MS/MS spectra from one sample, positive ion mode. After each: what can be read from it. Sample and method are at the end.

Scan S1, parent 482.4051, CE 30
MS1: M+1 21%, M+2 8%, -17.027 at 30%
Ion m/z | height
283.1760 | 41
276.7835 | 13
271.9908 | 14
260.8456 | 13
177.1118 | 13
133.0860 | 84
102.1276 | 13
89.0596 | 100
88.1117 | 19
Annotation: Likely formula C25H52O7 ([M+NH4]+, ion C25H56NO7+). Likely class: Organooxygen compounds. tR 1153 s.
Ranked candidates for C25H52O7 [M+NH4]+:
  CCCCCCCCCCCCCOCCOCCOCCOCCOCCOCCO: 0.28
  CCCCCCCCCCCC(C)OCCOCCOCCOCCOCCOCCO (in silico): 0.06
  not listed: 0.66

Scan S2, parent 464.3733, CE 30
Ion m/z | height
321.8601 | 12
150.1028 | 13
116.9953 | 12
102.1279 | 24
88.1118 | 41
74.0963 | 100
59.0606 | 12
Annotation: Ion formula C28H50NO4+; adduct and structure open. tR 1153 s.
Fragment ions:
  74.0963: C4H12N+
  88.1118: C5H14N+
  102.1279: C6H16N+
  150.1028: C10H14O+•

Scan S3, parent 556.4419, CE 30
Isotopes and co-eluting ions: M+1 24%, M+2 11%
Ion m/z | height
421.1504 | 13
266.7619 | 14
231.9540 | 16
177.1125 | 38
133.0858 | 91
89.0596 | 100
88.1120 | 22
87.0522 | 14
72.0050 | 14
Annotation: Ion formula C28H62NO9+; adduct and structure open. tR 1153 s.
Fragment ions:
  89.0596: C4H9O2+
  133.0858: C6H13O3+
  177.1125: C8H17O4+

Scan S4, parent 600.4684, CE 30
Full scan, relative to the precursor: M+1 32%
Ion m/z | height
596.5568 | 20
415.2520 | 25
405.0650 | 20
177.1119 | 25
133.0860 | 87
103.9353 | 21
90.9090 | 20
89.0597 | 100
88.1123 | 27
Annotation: Ion formula C30H66NO10+; adduct and structure open. Likely class: Organooxygen compounds. tR 1153 s.
Fragment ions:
  89.0597: C4H9O2+
  133.0860: C6H13O3+
  177.1119: C8H17O4+
  415.2520: C18H39O10+ (C12H27N lost)

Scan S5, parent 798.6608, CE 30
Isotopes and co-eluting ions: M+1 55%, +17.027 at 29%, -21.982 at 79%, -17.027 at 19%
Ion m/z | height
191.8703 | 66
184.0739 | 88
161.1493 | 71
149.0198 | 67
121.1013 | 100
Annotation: Not annotated. tR 1153 s.

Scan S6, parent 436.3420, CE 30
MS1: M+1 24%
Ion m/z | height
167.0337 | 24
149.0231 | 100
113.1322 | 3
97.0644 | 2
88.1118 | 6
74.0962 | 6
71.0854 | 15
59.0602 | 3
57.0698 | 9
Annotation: Likely formula C26H42O4 ([M+NH4]+, ion C26H46NO4+). Likely class: Benzene and substituted derivatives. tR 1154 s.
Fragment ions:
  57.0698: C4H9+
  71.0854: C5H11+
  149.0231: C8H5O3+
  167.0337: C8H7O4+

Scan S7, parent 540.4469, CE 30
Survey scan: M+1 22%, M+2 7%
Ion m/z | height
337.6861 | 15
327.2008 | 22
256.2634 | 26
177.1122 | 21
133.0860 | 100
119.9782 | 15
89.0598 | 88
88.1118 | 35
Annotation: Ion formula C28H62NO8+; adduct and structure open. Likely class: Organooxygen compounds. tR 1155 s.
Fragment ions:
  256.2634: C16H34NO+
  327.2008: C14H31O8+

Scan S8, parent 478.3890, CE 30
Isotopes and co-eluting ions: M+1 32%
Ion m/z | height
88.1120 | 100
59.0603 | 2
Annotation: Ion formula C29H52NO4+; adduct and structure open. tR 1156 s.
Fragment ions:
  88.1120: C5H14N+

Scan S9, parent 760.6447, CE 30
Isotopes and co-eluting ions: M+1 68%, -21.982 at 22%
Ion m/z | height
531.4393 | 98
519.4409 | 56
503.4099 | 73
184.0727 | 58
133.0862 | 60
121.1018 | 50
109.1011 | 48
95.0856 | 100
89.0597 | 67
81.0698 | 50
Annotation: Level 4: C47H86NO6+. tR 1156 s.
Fragment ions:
  81.0698: C6H9+
  95.0856: C7H11+
  109.1011: C8H13+
  121.1018: C9H13+
  184.0727: C9H12O4+•
  503.4099: C32H55O4+
  519.4409: C33H59O4+
  531.4393: C34H59O4+

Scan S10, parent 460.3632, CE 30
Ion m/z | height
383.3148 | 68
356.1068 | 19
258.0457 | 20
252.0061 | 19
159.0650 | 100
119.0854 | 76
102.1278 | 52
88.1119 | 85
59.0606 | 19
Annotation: Ion formula C25H50NO6+; adduct and structure open. tR 1156 s.
Fragment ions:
  119.0854: C9H11+
  159.0650: C7H11O4+
  383.3148: C23H43O4+ (C2H7NO2 lost)

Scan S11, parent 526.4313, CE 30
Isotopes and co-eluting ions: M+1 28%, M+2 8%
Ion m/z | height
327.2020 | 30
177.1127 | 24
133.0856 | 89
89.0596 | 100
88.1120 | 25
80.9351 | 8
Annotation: Ion formula C27H60NO8+; adduct and structure open. Likely class: Organooxygen compounds. tR 1157 s.

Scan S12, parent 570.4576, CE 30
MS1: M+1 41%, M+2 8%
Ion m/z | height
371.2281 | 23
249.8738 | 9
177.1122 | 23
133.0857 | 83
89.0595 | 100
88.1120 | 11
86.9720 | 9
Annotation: Likely formula C29H60O9 ([M+NH4]+, ion C29H64NO9+). Likely class: Organooxygen compounds. tR 1157 s.
Fragment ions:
  89.0595: C4H9O2+
  133.0857: C6H13O3+
  177.1122: C8H17O4+
Ranked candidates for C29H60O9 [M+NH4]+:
  CCCCCCCCCCCC(C)OCCOCCOCCOCCOCCOCCOCCOCCO: 0.26
  CCCCCCCCCCCCCOCCOCCOCCOCCOCCOCCOCCOCCO: 0.14
  CCCCCCCCCCC(CC)OCCOCCOCCOCCOCCOCCOCCOCCO (in silico): 0.04
  CCCCCCC(CCCCCC)OCCOCCOCCOCCOCCOCCOCCOCCO (in silico): 0.03
  not listed: 0.53

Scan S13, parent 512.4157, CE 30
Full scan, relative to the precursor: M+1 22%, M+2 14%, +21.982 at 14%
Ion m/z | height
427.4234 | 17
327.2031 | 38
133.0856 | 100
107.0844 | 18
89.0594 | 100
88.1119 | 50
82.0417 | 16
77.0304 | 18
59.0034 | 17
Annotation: Ion formula C26H58NO8+; adduct and structure open. Likely class: Organooxygen compounds. tR 1157 s.
Fragment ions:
  89.0594: C4H9O2+
  107.0844: C8H11+
  133.0856: C6H13O3+

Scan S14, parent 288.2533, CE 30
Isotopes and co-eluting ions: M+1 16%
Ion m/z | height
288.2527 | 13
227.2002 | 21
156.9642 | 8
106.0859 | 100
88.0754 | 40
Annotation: Lauryl diethanolamide, CCCCCCCCCCCC(=O)N(CCO)CCO or a close isomer (C16H33NO3, [M+H]+). Likely class: Fatty Acyls. tR 1159 s.
Fragment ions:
  88.0754: C4H10NO+
  106.0859: C4H12NO2+ (C12H22O lost)
  227.2002: C14H27O2+ (C2H7NO lost)
  288.2527: C16H34NO3+ (precursor)
Ranked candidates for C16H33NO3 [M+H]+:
  Lauryl diethanolamide, CCCCCCCCCCCC(=O)N(CCO)CCO: 0.16
  not listed: 0.84

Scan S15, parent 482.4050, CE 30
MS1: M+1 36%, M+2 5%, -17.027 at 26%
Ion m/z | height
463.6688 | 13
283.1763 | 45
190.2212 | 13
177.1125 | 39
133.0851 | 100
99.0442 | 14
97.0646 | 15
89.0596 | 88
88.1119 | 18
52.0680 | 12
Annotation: Likely formula C25H52O7 ([M+NH4]+, ion C25H56NO7+). Likely class: Organooxygen compounds. tR 1159 s.
Fragment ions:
  97.0646: C6H9O+
  99.0442: C5H7O2+
Ranked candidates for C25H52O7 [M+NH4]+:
  CCCCCCCCCCCCCOCCOCCOCCOCCOCCOCCO: 0.28
  CCCCCCCCCCCC(C)OCCOCCOCCOCCOCCOCCO (in silico): 0.06
  not listed: 0.66

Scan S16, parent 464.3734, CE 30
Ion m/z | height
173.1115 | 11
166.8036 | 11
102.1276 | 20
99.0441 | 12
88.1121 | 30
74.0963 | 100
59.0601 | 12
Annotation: Ion formula C28H50NO4+; adduct and structure open. tR 1159 s.
Fragment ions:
  74.0963: C4H12N+
  88.1121: C5H14N+
  99.0441: C5H7O2+
  102.1276: C6H16N+

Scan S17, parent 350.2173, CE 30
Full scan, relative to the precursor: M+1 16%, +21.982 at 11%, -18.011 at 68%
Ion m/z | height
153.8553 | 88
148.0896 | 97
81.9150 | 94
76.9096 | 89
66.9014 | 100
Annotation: No annotation. tR 1159 s.

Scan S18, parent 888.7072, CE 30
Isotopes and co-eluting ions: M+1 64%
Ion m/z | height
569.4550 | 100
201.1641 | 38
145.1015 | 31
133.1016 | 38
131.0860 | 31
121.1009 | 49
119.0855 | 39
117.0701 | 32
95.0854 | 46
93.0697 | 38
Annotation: Ion formula C57H94NO6+; adduct and structure open. Likely class: Glycerolipids. tR 1159 s.
Fragment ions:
  93.0697: C7H9+
  95.0854: C7H11+
  117.0701: C9H9+
  119.0855: C9H11+
  121.1009: C9H13+
  131.0860: C10H11+
  133.1016: C10H13+
  145.1015: C11H13+
  201.1641: C15H21+
  569.4550: C37H61O4+

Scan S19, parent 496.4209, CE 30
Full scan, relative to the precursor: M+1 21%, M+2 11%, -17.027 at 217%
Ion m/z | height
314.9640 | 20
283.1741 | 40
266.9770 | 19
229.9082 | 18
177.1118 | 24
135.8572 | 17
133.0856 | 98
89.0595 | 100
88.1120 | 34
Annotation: Ion formula C26H58NO7+; adduct and structure open. tR 1159 s.
Fragment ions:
  283.1741: C12H27O7+

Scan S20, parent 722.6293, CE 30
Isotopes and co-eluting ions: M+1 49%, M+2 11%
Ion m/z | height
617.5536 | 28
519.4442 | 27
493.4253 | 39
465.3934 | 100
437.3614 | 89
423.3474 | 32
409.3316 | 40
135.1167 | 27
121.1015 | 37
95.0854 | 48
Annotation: Ion formula C44H84NO6+; adduct and structure open. Likely class: Glycerolipids. tR 1160 s.
Fragment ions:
  95.0854: C7H11+
  121.1015: C9H13+
  135.1167: C10H15+
  409.3316: C25H45O4+
  423.3474: C26H47O4+
  437.3614: C27H49O4+
  465.3934: C29H53O4+
  493.4253: C31H57O4+
  617.5536: C43H71NO+•

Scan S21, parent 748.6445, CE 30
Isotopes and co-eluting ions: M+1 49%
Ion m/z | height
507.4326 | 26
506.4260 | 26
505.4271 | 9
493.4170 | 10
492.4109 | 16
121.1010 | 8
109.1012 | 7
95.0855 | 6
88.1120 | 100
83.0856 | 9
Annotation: Ion formula C46H86NO6+; adduct and structure open. Likely class: Glycerolipids. tR 1160 s.
Fragment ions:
  83.0856: C6H11+
  95.0855: C7H11+
  109.1012: C8H13+
  121.1010: C9H13+

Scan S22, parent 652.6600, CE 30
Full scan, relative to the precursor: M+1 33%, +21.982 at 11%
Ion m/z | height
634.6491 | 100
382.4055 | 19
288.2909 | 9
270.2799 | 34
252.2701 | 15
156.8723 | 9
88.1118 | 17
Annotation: Likely formula C42H85NO3 ([M+H]+, ion C42H86NO3+). Likely class: Sphingolipids. tR 1161 s.
Fragment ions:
  88.1118: C5H14N+
  634.6491: C42H84NO2+ (H2O lost)

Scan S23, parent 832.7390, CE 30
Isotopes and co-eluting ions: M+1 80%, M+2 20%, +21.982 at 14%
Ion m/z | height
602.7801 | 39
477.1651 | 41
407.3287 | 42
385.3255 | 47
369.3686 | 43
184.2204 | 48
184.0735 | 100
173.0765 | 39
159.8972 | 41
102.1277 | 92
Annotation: Unassigned. tR 1161 s.

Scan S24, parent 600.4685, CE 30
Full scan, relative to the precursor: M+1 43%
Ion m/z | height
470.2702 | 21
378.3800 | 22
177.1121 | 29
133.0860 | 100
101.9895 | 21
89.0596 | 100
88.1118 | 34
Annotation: Ion formula C30H66NO10+; adduct and structure open. Likely class: Organooxygen compounds. tR 1161 s.
Fragment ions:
  89.0596: C4H9O2+
  133.0860: C6H13O3+
  177.1121: C8H17O4+

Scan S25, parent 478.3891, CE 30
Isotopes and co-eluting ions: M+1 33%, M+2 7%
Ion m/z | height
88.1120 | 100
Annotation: Ion formula C29H52NO4+; adduct and structure open. tR 1162 s.
Fragment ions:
  88.1120: C5H14N+

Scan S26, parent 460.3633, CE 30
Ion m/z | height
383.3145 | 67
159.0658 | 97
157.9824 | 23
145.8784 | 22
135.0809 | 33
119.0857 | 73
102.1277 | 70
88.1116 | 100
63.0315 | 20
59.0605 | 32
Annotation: Ion formula C25H50NO6+; adduct and structure open. tR 1162 s.
Fragment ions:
  119.0857: C9H11+
  135.0809: C9H11O+
  159.0658: C7H11O4+
  383.3145: C23H43O4+ (C2H7NO2 lost)

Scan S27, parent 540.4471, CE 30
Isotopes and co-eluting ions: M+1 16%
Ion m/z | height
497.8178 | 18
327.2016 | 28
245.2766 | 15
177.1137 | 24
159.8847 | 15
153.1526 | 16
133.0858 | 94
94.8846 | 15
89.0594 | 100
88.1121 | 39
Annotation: Ion formula C28H62NO8+; adduct and structure open. Likely class: Organooxygen compounds. tR 1162 s.
Fragment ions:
  327.2016: C14H31O8+

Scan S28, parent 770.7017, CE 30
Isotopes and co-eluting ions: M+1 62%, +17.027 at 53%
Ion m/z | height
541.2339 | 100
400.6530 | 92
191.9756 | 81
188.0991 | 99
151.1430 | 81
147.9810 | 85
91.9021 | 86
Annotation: No confident match or formula. tR 1163 s.

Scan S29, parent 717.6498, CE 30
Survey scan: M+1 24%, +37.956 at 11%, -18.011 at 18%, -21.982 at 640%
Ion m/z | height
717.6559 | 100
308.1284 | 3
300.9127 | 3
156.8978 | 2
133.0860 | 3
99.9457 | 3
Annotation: Unassigned. tR 1163 s.

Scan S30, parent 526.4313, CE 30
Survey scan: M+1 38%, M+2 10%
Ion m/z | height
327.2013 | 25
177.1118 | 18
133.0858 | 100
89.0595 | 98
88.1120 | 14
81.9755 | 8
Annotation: Likely formula C27H56O8 ([M+NH4]+, ion C27H60NO8+). Likely class: Organooxygen compounds. tR 1163 s.
Fragment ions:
  327.2013: C14H31O8+ (C13H29N lost)
Ranked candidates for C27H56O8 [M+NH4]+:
  CCCCCCCCCCCCCOCCOCCOCCOCCOCCOCCOCCO: 0.19
  CCCCCCCCCCCC(C)OCCOCCOCCOCCOCCOCCOCCO (in silico): 0.10
  not listed: 0.71

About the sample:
Organism: Caenorhabditis elegans
Instrument: Thermo Orbitrap ID-X Tribrid
Study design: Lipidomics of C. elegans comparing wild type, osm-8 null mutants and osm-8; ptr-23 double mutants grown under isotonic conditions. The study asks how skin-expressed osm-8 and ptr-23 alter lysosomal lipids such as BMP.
Material: whole worms (day 1 adults)
Medium: NGM plates with OP50, 51 mM NaCl
Genotype: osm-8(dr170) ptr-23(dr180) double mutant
Method: positive mode lipidomics, C18
Time: day 1 adult
Project: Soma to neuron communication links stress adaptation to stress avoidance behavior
